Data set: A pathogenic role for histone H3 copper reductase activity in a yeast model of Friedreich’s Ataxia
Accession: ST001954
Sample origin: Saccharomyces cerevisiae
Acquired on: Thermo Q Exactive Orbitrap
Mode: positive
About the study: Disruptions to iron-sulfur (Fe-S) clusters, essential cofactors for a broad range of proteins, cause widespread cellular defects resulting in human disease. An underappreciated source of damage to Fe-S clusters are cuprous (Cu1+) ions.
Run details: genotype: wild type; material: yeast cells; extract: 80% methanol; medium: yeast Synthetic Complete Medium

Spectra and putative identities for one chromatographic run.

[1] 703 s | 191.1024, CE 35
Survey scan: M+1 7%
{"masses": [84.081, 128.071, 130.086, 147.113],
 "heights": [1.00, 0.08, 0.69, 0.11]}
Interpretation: Composition C7H15N2O4+; not identified further. Estimated probability 1.00.
Chance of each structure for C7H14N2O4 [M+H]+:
6-amino-2-(carboxyamino)hexanoic acid, NCCCCC(NC(=O)O)C(=O)O 24%
Lysine Nz-Carboxylic Acid, NC(CCCCNC(=O)O)C(=O)O 13%
not listed 63%
Peak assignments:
147.113 = C6H15N2O2+ (CO2 lost)
130.086 = C6H12NO2+ (CH3NO2 lost)
128.071 = C6H10NO2+ (CH5NO2 lost)
84.081 = C5H10N+

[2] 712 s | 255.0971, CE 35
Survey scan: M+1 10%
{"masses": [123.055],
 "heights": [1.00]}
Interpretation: [M]+, C11H15N2O5, NC(=O)c1ccc[n+](C2OC(CO)C(O)C2O)c1, Nicotinamide riboside [level 2] No standard was run, so an isomer is possible.
Peak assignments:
123.055 = C6H7N2O+

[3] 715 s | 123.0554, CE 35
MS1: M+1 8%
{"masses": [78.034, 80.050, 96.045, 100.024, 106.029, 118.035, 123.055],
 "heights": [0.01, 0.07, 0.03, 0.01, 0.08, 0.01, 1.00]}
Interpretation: Composition C6H7N2O+; not identified further. Class: Pyridines and derivatives. Estimated probability 1.00.
Peak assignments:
123.055 = C6H7N2O+ precursor
106.029 = C6H4NO+ (NH3 lost)
96.045 = C5H6NO+ (HCN lost)
80.050 = C5H6N+ (HNCO lost)
78.034 = C5H4N+ (CH3NO lost)

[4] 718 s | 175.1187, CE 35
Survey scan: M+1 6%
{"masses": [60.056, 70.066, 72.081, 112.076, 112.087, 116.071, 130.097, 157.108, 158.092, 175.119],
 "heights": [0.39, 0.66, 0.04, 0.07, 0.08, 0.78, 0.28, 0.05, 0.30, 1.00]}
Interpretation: Putatively Arginine (C6H14N4O2, [M+H]+): N=C(N)NCCCC(N)C(=O)O Isomers are not excluded.
Peak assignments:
175.119 = C6H15N4O2+ precursor
158.092 = C6H12N3O2+ (NH3 lost)
157.108 = C6H13N4O+ (H2O lost)
130.097 = C5H12N3O+ (CH3NO lost)
116.071 = C5H10NO2+ (CH5N3 lost)
112.087 = C5H10N3+ (CH5NO2 lost)
72.081 = C4H10N+
70.066 = C4H8N+

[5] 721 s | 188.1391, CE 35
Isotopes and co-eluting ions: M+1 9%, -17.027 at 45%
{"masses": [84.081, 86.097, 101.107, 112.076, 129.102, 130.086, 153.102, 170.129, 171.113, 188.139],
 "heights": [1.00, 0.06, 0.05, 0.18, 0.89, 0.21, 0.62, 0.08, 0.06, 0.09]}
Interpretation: C8H18N3O2+; most likely C8H17N3O2 as [M+H]+. No structure assigned. Estimated probability 0.87.
Chance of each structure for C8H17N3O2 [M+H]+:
6-amino-2-(1-aminoethylideneamino)hexanoic acid, CC(N)=NC(CCCCN)C(=O)O 6%
NIL, CC(=N)NCCCCC(N)C(=O)O 6%
6-Amino-2-(2-iminoethylamino)hexanoic Acid, N=CCNC(CCCCN)C(=O)O 6%
not listed 82%
Peak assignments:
188.139 = C8H18N3O2+ precursor
171.113 = C8H15N2O2+ (NH3 lost)
170.129 = C8H16N3O+ (H2O lost)
153.102 = C8H13N2O+ (H2O + NH3 lost)
130.086 = C6H12NO2+ (C2H6N2 lost)
129.102 = C6H13N2O+ (C2H5NO lost)
112.076 = C6H10NO+ (C2H8N2O lost)
101.107 = C5H13N2+ (C3H5NO2 lost)
86.097 = C5H12N+
84.081 = C5H10N+

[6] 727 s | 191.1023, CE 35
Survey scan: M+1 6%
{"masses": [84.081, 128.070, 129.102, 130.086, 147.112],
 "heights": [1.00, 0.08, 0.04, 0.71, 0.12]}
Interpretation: Composition C7H15N2O4+; not identified further. Estimated probability 1.00.
Chance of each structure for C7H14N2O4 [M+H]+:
6-amino-2-(carboxyamino)hexanoic acid, NCCCCC(NC(=O)O)C(=O)O 24%
Lysine Nz-Carboxylic Acid, NC(CCCCNC(=O)O)C(=O)O 13%
not listed 63%
Peak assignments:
147.112 = C6H15N2O2+ (CO2 lost)
130.086 = C6H12NO2+ (CH3NO2 lost)
129.102 = C6H13N2O+ (CH2O3 lost)
128.070 = C6H10NO2+ (CH5NO2 lost)
84.081 = C5H10N+

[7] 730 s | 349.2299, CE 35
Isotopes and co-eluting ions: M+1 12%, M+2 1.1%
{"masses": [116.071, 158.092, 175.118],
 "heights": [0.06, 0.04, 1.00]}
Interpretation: Composition C12H29N8O4+; not identified further. Estimated probability 0.99.
Peak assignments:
175.118 = C6H15N4O2+
158.092 = C6H12N3O2+
116.071 = C5H10NO2+

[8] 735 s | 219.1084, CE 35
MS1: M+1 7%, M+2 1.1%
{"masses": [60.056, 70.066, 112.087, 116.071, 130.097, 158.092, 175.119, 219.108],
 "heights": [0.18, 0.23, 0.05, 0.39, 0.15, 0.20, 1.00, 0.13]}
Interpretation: C7H15N4O4+; most likely C7H14N4O4 as [M+H]+. No structure assigned. Class: Carboxylic acids and derivatives. Estimated probability 0.99.
Chance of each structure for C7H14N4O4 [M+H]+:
2-(carboxyamino)-5-(diaminomethylideneamino)pentanoic acid, NC(N)=NCCCC(NC(=O)O)C(=O)O (in silico) 9%
N=C(NCCCC(N)C(=O)O)NC(=O)O (in silico) 7%
N=C(N)N(CCCC(N)C(=O)O)C(=O)O (in silico) 3%
not listed 81%
Peak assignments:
219.108 = C7H15N4O4+ precursor
175.119 = C6H15N4O2+ (CO2 lost)
158.092 = C6H12N3O2+ (CH3NO2 lost)
130.097 = C5H12N3O+ (C2H3NO3 lost)
116.071 = C5H10NO2+
112.087 = C5H10N3+
70.066 = C4H8N+

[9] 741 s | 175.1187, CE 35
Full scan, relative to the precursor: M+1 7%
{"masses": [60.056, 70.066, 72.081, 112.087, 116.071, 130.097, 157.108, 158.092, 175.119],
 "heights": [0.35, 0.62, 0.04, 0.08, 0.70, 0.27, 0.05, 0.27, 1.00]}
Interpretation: Neutral formula C6H14N4O2 ([M+H]+); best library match Arginine, SMILES N=C(N)NCCCC(N)C(=O)O. A positional isomer or stereoisomer could give the same spectrum.
Peak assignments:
175.119 = C6H15N4O2+ precursor
158.092 = C6H12N3O2+ (NH3 lost)
157.108 = C6H13N4O+ (H2O lost)
130.097 = C5H12N3O+ (CH3NO lost)
116.071 = C5H10NO2+ (CH5N3 lost)
112.087 = C5H10N3+ (CH5NO2 lost)
72.081 = C4H10N+
70.066 = C4H8N+

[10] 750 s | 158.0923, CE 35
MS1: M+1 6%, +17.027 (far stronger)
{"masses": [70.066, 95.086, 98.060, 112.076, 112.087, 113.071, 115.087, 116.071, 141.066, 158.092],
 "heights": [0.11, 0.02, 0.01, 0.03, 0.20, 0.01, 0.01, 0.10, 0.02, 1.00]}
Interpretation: Composition C6H12N3O2+; not identified further. Class: Carboxylic acids and derivatives. Estimated probability 1.00.
Peak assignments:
158.092 = C6H12N3O2+ precursor
141.066 = C6H9N2O2+ (NH3 lost)
116.071 = C5H10NO2+ (CH2N2 lost)
115.087 = C5H11N2O+ (HNCO lost)
113.071 = C5H9N2O+ (CH3NO lost)
112.087 = C5H10N3+ (CH2O2 lost)
98.060 = C5H8NO+ (CH4N2O lost)
70.066 = C4H8N+ (C2H4N2O2 lost)

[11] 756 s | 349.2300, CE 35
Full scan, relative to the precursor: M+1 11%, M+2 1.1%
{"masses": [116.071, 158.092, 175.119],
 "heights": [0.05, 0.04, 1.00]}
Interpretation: Composition C12H29N8O4+; not identified further. Estimated probability 0.99.
Peak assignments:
175.119 = C6H15N4O2+
158.092 = C6H12N3O2+
116.071 = C5H10NO2+

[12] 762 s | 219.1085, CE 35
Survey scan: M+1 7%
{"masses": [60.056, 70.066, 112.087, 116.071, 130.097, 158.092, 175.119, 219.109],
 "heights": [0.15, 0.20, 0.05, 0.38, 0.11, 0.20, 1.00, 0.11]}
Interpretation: C7H15N4O4+; most likely C7H14N4O4 as [M+H]+. No structure assigned. Estimated probability 0.98.
Chance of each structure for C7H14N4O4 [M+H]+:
2-(carboxyamino)-5-(diaminomethylideneamino)pentanoic acid, NC(N)=NCCCC(NC(=O)O)C(=O)O (in silico) 9%
N=C(NCCCC(N)C(=O)O)NC(=O)O (in silico) 7%
N=C(N)N(CCCC(N)C(=O)O)C(=O)O (in silico) 3%
not listed 81%
Peak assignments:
219.109 = C7H15N4O4+ precursor
175.119 = C6H15N4O2+ (CO2 lost)
158.092 = C6H12N3O2+ (CH3NO2 lost)
130.097 = C5H12N3O+ (C2H3NO3 lost)
116.071 = C5H10NO2+
112.087 = C5H10N3+
70.066 = C4H8N+

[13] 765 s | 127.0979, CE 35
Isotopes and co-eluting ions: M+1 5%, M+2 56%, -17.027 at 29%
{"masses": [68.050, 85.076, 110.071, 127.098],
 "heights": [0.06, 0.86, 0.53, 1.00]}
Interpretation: C5H11N4+; most likely C5H10N4 as [M+H]+. No structure assigned. Estimated probability 0.87.
Chance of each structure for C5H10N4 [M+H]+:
2-(3-cyanopropyl)guanidine, N#CCCCN=C(N)N 49%
5,6-dihydro-1H-pyridazine-2-carboximidamide, N=C(N)N1C=CCCN1 4%
not listed 47%
Peak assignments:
127.098 = C5H11N4+ precursor
110.071 = C5H8N3+ (NH3 lost)
85.076 = C4H9N2+ (CH2N2 lost)
68.050 = C4H6N+ (CH5N3 lost)

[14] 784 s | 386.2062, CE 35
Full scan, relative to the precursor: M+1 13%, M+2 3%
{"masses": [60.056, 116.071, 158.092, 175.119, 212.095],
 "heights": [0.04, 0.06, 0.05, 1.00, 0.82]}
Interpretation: No annotation.

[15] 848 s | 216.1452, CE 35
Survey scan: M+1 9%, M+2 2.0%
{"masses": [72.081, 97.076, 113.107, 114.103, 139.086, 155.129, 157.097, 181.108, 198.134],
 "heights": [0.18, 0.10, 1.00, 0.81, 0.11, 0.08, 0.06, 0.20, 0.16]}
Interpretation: C8H18N5O2+; most likely C8H17N5O2 as [M+H]+. No structure assigned. Estimated probability 0.93.
Peak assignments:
198.134 = C8H16N5O+ (H2O lost)
181.108 = C8H13N4O+ (H2O + NH3 lost)
157.097 = C7H13N2O2+ (CH5N3 lost)
155.129 = C7H15N4+ (CH3NO2 lost)
139.086 = C7H11N2O+ (CH7N3O lost)
114.103 = C5H12N3+
113.107 = C6H13N2+
97.076 = C5H9N2+
72.081 = C4H10N+

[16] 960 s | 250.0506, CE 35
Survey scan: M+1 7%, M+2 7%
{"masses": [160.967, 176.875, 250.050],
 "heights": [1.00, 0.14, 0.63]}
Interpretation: Composition C7H17KNO4S+; not identified further. Another ion of the same compound would help confirm this. Estimated probability 0.97.
Peak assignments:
250.050 = C7H17KNO4S+ precursor
160.967 = C3H6KO3S+ (C4H11NO lost)

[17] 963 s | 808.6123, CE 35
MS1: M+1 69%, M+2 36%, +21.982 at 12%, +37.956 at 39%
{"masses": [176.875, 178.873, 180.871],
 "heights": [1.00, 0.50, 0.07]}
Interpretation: Unassigned.

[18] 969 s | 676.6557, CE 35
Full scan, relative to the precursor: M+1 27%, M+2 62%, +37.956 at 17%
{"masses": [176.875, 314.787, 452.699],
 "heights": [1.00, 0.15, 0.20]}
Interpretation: No annotation.

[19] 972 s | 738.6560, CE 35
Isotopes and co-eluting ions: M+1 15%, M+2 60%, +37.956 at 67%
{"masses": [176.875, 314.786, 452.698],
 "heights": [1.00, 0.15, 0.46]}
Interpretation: No annotation.

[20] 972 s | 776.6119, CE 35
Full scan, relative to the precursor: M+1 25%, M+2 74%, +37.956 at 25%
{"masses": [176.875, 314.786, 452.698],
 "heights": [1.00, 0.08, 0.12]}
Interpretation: Unknown.

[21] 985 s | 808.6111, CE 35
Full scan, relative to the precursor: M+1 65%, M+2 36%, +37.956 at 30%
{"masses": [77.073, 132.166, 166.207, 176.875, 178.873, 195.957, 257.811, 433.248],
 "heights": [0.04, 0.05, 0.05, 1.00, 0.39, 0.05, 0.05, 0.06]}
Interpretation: No annotation.

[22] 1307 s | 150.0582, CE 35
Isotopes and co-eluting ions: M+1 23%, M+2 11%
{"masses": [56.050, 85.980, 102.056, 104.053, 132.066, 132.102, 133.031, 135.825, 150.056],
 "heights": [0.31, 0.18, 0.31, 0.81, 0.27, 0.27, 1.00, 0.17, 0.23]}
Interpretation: No confident match or formula.

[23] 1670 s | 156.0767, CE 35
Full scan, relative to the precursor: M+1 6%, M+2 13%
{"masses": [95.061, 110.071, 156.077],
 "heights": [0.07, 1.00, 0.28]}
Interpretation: C6H9N3O2, seen as [M+H]+. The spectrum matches histidine, NC(Cc1c[nH]cn1)C(=O)O (MSI level 2). Isomers are not excluded.
Peak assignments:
156.077 = C6H10N3O2+ precursor
110.071 = C5H8N3+ histidine immonium
95.061 = C5H7N2+ (CH3NO2 lost)
